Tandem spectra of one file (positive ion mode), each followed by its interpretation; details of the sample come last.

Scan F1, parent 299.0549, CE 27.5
	55.0187;65 "C3H3O+"
	68.9978;30 "C3HO2+"
	81.0341;24 "C5H5O+"
	137.0233;50 "C7H5O3+"
	141.0181;134 "C6H5O4+"
	165.0182;356 "C8H5O4+"
	183.0287;492 "C8H7O5+"
	253.0494;26 "C15H9O4+ loss of CH2O2"
	281.0443;200 "C16H9O5+ loss of H2O"
	299.0548;999 "precursor"
Annotation: Ion formula probably C16H11O6+.

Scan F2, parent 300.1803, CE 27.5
	67.0550;50 "C5H7+"
	70.0659;190 "C4H8N+"
	72.0814;72 "C4H10N+"
	81.0705;46 "C6H9+"
	85.0290;67 "C4H5O2+"
	85.0654;74 "C5H9O+"
	95.0496;86 "C6H7O+"
	98.0969;88 "C6H12N+"
	107.0496;74 "C7H7O+"
	113.0600;132 "C6H9O2+"
	124.1122;213 "C8H14N+"
	138.0549;58 "C7H8NO2+"
	140.0706;61 "C7H10NO2+"
	141.0546;255 "C7H9O3+"
	141.0729;51
	147.0440;74 "C9H7O2+"
	194.1177;65 "C11H16NO2+"
	228.1230;198 "C11H18NO4+ loss of C4H8O"
	240.1228;107 "C12H18NO4+ loss of C3H8O"
	258.1333;312 "C12H20NO5+ loss of C3H6"
	282.1667;175
	300.1796;999 "precursor"
Annotation: The ion is C15H26NO5+.

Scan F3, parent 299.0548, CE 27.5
	187.0751;26
	200.0467;28
	228.0415;182 "C13H8O4+•"
	239.0338;119
	243.0653;43 "C14H11O4+ loss of C2O2"
	255.0284;47
	256.0365;40
	267.0286;636
	268.0341;26
	271.0598;61 "C15H11O5+ loss of CO"
	284.0313;178 "C15H8O6+•"
	299.0548;999 "precursor"
Annotation: C16H11O6+; most likely C16H10O6 as [M+H]+. No structure assigned.
Chance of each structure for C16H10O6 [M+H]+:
  3'-Methoxycoumestrol, COc1cc2c(cc1O)oc1c3ccc(O)cc3oc(=O)c21: 0.15
  3,8-dihydroxy-9-methoxy-[1]benzofuro[3,2-c]chromen-6-one, COc1cc2oc3c4ccc(O)cc4oc(=O)c3c2cc1O: 0.05
  none of these: 0.80

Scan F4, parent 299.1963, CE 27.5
	67.0549;29 "C5H7+"
	70.0659;49 "C4H8N+"
	79.0549;34 "C6H7+"
	81.0705;61 "C6H9+"
	93.0703;28 "C7H9+"
	94.0655;34 "C6H8N+"
	95.0496;83 "C6H7O+"
	96.0814;28 "C6H10N+"
	98.0969;200 "C6H12N+"
	112.0760;244 "C6H10NO+"
	114.0916;41 "C6H12NO+"
	124.1122;316 "C8H14N+"
	140.0705;382 "C7H10NO2+"
	152.1067;42 "C9H14NO+"
	154.0863;108 "C8H12NO2+"
	194.1176;43 "C11H16NO2+"
	195.1493;27 "C11H19N2O+"
	227.1388;31 "C11H19N2O3+ loss of C4H8O"
	239.1386;72 "C12H19N2O3+ loss of C3H8O"
	263.1753;67 "C15H23N2O2+ loss of 2 H2O"
	281.1858;464 "C15H25N2O3+ loss of H2O"
	299.1963;999 "precursor"
Annotation: C15H27N2O4+; most likely C15H26N2O4 as [M+H]+. No structure assigned.

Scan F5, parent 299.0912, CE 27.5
	132.0570;144 "C9H8O+•"
	147.0441;25 "C9H7O2+"
	170.0209;17
	238.0627;22
	241.0486;21
	255.0650;15 "C15H11O4+ loss of C2H4O"
	256.0729;20
	269.0443;81 "C15H9O5+ loss of C2H6"
	283.0601;117 "C16H11O5+ loss of CH4"
	284.0677;358 "C16H12O5+•"
	299.0912;999 "precursor"
Annotation: C17H15O5+; most likely C17H14O5 as [M+H]+. No structure assigned. Class: Isoflavonoids.

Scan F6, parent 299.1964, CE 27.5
	70.0659;106 "C4H8N+"
	86.0604;22 "C4H8NO+"
	94.0655;24 "C6H8N+"
	95.0496;57 "C6H7O+"
	96.0812;46 "C6H10N+"
	97.0653;36 "C6H9O+"
	98.0968;69 "C6H12N+"
	110.0966;38 "C7H12N+"
	112.0760;178 "C6H10NO+"
	114.0916;96 "C6H12NO+"
	124.1122;128 "C8H14N+"
	125.0596;29 "C7H9O2+"
	138.0552;23 "C7H8NO2+"
	140.0705;451 "C7H10NO2+"
	209.1285;48 "C11H17N2O2+ loss of C4H10O2"
	227.1388;136 "C11H19N2O3+ loss of C4H8O"
	239.1392;47 "C12H19N2O3+ loss of C3H8O"
	251.1751;41 "C14H23N2O2+ loss of CH4O2"
	257.1496;98 "C12H21N2O4+ loss of C3H6"
	263.1750;72 "C15H23N2O2+ loss of 2 H2O"
	281.1858;249 "C15H25N2O3+ loss of H2O"
	299.1963;999 "precursor"
Annotation: C15H27N2O4+; most likely C15H26N2O4 as [M+H]+. No structure assigned.

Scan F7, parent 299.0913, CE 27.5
	107.0494;999 "C7H7O+"
	123.0441;41 "C7H7O2+"
	147.0440;48 "C9H7O2+"
	239.0701;133 "C15H11O3+ loss of C2H4O2"
	253.0858;146 "C16H13O3+ loss of CH2O2"
	281.0807;108 "C17H13O4+ loss of H2O"
	299.0917;66 "precursor"
Annotation: The ion is C17H15O5+.

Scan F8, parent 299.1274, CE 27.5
	67.0550;37 "C5H7+"
	79.0549;49 "C6H7+"
	81.0706;30 "C6H9+"
	91.0547;65 "C7H7+"
	93.0703;42 "C7H9+"
	95.0496;60 "C6H7O+"
	103.0547;53 "C8H7+"
	105.0702;172 "C8H9+"
	117.0701;42 "C9H9+"
	119.0858;30 "C9H11+"
	121.0650;35 "C8H9O+"
	123.0442;747 "C7H7O2+"
	135.0804;52 "C9H11O+"
	149.0597;175 "C9H9O2+"
	161.0962;49 "C11H13O+"
	162.0674;61
	163.0753;365 "C10H11O2+"
	174.0676;41
	177.0909;730 "C11H13O2+"
	189.0910;96 "C12H13O2+"
	299.1275;999 "precursor"
Annotation: C18H19O4+; most likely C18H18O4 as [M+H]+. No structure assigned.
Chance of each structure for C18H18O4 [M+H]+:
  CC=COc1cc(O)ccc1C1CCc2ccc(O)cc2O1: 0.04
  2',4'-Dihydroxy-3,7':4,8'-diepoxylign-7-ene, CC=Cc1ccc2c(c1)OC(c1ccc(O)cc1O)C(C)O2: 0.04
  COc1ccc2c(c1)OC1(C)c3ccc(O)cc3OCC21C: 0.03
  CC=COc1ccc(C2CCc3ccc(O)cc3O2)c(O)c1: 0.03
  none of these: 0.86

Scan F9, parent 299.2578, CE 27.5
	55.0550;275 "C4H7+"
	67.0550;493 "C5H7+"
	69.0706;499 "C5H9+"
	79.0547;261 "C6H7+"
	81.0705;999 "C6H9+"
	83.0860;241 "C6H11+"
	85.0653;244 "C5H9O+"
	91.0548;227 "C7H7+"
	93.0703;419 "C7H9+"
	95.0859;977 "C7H11+"
	105.0702;295 "C8H9+"
	107.0858;362 "C8H11+"
	109.1015;545 "C8H13+"
	119.0854;193 "C9H11+"
	121.1013;337 "C9H13+"
	123.1170;248 "C9H15+"
	135.1169;320 "C10H15+"
	137.0231;269
	149.1323;299 "C11H17+"
	163.1480;258 "C12H19+"
	245.2265;285 "C18H29+ loss of 3 H2O"
	263.2369;272 "C18H31O+ loss of 2 H2O"
Annotation: The ion is C18H35O3+.

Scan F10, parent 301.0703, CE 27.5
	68.9978;68 "C3HO2+"
	81.0340;52 "C5H5O+"
	91.0547;67 "C7H7+"
	123.0441;299 "C7H7O2+"
	137.0232;999 "C7H5O3+"
	137.0591;44 "C8H9O2+"
	163.0752;57
	165.0545;875 "C9H9O3+"
	179.0702;118
	301.0700;241 "precursor"
Annotation: The ion is C16H13O6+.

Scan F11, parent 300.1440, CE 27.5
	69.0342;55 "C4H5O+"
	70.0659;64 "C4H8N+"
	72.0815;43 "C4H10N+"
	85.0290;127 "C4H5O2+"
	97.0288;44 "C5H5O2+"
	114.0915;41 "C6H12NO+"
	121.0649;750 "C8H9O+"
	124.1122;115 "C8H14N+"
	138.0549;999 "C7H8NO2+"
	138.0912;483 "C8H12NO+"
	141.0547;49 "C7H9O3+"
	240.1228;56 "C12H18NO4+ loss of C2H4O2"
	282.1655;55
	300.1408;58 "precursor"
Annotation: C14H22NO6+; most likely C14H21NO6 as [M+H]+. No structure assigned.
Chance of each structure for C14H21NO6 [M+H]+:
  NCCc1ccc(OC2OC(CO)C(O)C(O)C2O)cc1 (in silico): 0.13
  none of these: 0.87

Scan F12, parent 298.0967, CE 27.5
	61.0115;45 "C2H5S+"
	136.0618;999 "C5H6N5+ protonated adenine"
	298.0969;48 "precursor"
Annotation: Putatively 5'-methylthioadenosine (C11H15N5O3S, [M+H]+): CSCC1OC(n2cnc3c(N)ncnc32)C(O)C1O. Class: Nucleosides, nucleotides, and analogues > 5-deoxyribonucleosides.

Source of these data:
Source given for the study: Ormosia hosiei
Instrument: Q Exactive
Data set: Reference metabolome of Ormosia hosiei, several tissues, redundant spectra removed
